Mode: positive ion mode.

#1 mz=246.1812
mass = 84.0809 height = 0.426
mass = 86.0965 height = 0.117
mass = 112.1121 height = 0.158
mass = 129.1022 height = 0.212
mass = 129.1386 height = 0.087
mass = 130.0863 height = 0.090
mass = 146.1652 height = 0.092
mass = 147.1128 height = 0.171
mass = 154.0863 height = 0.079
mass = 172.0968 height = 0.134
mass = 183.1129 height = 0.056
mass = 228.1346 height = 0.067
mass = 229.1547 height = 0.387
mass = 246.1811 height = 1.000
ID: Likely formula C11H23N3O3 ([M+H]+, ion C11H24N3O3+). Class: Carboxylic acids and derivatives. It comes off at 0.5 min.
Peaks:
  246.1811 C11H24N3O3+ precursor
  229.1547 C11H21N2O3+ (NH3 lost)
  183.1129 C9H15N2O2+ (C2H9NO lost)
  172.0968 C8H14NO3+ (C3H10N2 lost)
  154.0863 C8H12NO2+ (C3H12N2O lost)
  147.1128 C6H15N2O2+ (C5H9NO lost)
  146.1652 C7H20N3+
  130.0863 C6H12NO2+
  129.1386 C7H17N2+
  129.1022 C6H13N2O+
  112.1121 C7H14N+
  86.0965 C5H12N+
  84.0809 C5H10N+
Ranked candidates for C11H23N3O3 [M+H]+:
  N8-succinylspermidine, NCCCNCCCCNC(=O)CCC(=O)O: 0.26
  4-[4-aminobutyl(3-aminopropyl)amino]-4-oxobutanoic acid, NCCCCN(CCCN)C(=O)CCC(=O)O: 0.03
  other: 0.71

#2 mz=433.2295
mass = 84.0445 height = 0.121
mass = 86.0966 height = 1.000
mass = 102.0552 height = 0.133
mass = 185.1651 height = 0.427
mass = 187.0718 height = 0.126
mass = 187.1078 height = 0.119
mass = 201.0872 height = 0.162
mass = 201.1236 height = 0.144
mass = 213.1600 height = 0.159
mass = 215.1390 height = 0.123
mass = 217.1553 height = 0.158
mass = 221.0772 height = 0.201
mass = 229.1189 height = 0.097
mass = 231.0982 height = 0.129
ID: Likely formula C18H32N4O8 ([M+H]+, ion C18H33N4O8+). It comes off at 0.6 min.
Peaks:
  231.0982 C9H15N2O5+
  229.1189 C10H17N2O4+
  221.0772 C7H13N2O6+
  217.1553 C10H21N2O3+
  215.1390 C10H19N2O3+
  213.1600 C11H21N2O2+
  201.1236 C9H17N2O3+
  201.0872 C8H13N2O4+
  187.1078 C8H15N2O3+
  187.0718 C7H11N2O4+
  185.1651 C10H21N2O+
  102.0552 C4H8NO2+
  86.0966 C5H12N+
  84.0445 C4H6NO+

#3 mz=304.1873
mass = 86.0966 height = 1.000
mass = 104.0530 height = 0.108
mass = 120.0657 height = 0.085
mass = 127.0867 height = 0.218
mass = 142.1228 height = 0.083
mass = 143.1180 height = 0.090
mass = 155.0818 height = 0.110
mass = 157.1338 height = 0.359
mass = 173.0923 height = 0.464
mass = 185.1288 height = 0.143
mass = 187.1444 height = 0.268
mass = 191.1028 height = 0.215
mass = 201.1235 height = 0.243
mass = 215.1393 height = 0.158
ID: Likely formula C13H25N3O5 ([M+H]+, ion C13H26N3O5+). Class: Polypeptides. It comes off at 0.7 min.
Peaks:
  215.1393 C10H19N2O3+ (C3H7NO2 lost)
  201.1235 C9H17N2O3+
  191.1028 C7H15N2O4+
  187.1444 C9H19N2O2+
  185.1288 C9H17N2O2+
  173.0923 C7H13N2O3+
  157.1338 C8H17N2O+
  155.0818 C7H11N2O2+
  143.1180 C7H15N2O+
  142.1228 C8H16NO+
  127.0867 C6H11N2O+
  120.0657 C4H10NO3+
  86.0966 C5H12N+
Ranked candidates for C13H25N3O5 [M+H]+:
  Ile-Ala-Thr, CCC(C)C(N)C(=O)NC(C)C(=O)NC(C(=O)O)C(C)O: 0.23
  Leu-Ala-Thr, CC(C)CC(N)C(=O)NC(C)C(=O)NC(C(=O)O)C(C)O: 0.06
  other: 0.71

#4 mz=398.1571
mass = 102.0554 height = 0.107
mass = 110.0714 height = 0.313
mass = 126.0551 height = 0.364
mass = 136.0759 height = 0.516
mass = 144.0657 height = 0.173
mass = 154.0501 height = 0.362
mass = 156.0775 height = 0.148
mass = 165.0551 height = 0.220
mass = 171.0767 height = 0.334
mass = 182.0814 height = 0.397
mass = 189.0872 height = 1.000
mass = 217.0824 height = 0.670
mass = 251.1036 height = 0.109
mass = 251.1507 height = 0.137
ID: Likely formula C17H23N3O8 ([M+H]+, ion C17H24N3O8+). It comes off at 0.7 min.
Peaks:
  251.1507 C14H21NO3+•
  251.1036 C12H15N2O4+
  217.0824 C8H13N2O5+
  189.0872 C7H13N2O4+
  182.0814 C9H12NO3+
  171.0767 C7H11N2O3+
  165.0551 C9H9O3+
  156.0775 C6H10N3O2+
  154.0501 C7H8NO3+
  144.0657 C6H10NO3+
  136.0759 C8H10NO+
  126.0551 C6H8NO2+
  110.0714 C5H8N3+
  102.0554 C4H8NO2+
Ranked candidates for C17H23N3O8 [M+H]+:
  Ser-Glu-Tyr, NC(CO)C(=O)NC(CCC(=O)O)C(=O)NC(Cc1ccc(O)cc1)C(=O)O: 0.49
  other: 0.51

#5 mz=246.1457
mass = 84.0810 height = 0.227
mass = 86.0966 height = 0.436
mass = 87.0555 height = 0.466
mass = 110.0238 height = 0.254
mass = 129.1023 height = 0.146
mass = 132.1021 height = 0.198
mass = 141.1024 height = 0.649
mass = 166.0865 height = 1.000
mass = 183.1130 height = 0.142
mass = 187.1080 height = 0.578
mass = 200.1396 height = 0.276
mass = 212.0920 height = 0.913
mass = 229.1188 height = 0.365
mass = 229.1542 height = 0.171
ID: Likely formula C10H19N3O4 ([M+H]+, ion C10H20N3O4+). It comes off at 0.7 min.
Peaks:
  229.1188 C10H17N2O4+ (NH3 lost)
  200.1396 C9H18N3O2+ (CH2O2 lost)
  187.1080 C8H15N2O3+ (C2H5NO lost)
  183.1130 C9H15N2O2+ (CH5NO2 lost)
  166.0865 C9H12NO2+ (CH8N2O2 lost)
  141.1024 C7H13N2O+
  132.1021 C6H14NO2+
  129.1023 C6H13N2O+
  110.0238 C5H4NO2+
  87.0555 C3H7N2O+
  86.0966 C5H12N+
  84.0810 C5H10N+
Ranked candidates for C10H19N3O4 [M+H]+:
  Asparaginyl-Isoleucine, CCC(C)C(NC(=O)C(N)CC(N)=O)C(=O)O: 0.18
  Asn-Leu, CC(C)CC(NC(=O)C(N)CC(N)=O)C(=O)O: 0.04
  other: 0.78

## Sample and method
Organism: Bacillus subtilis
Mass spectrometer: Q Exactive
Study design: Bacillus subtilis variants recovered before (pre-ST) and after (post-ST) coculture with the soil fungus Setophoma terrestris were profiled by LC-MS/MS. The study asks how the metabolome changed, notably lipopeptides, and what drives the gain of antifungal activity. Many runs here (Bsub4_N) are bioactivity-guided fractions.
Dataset: Bacillus-Fungus interaction IV
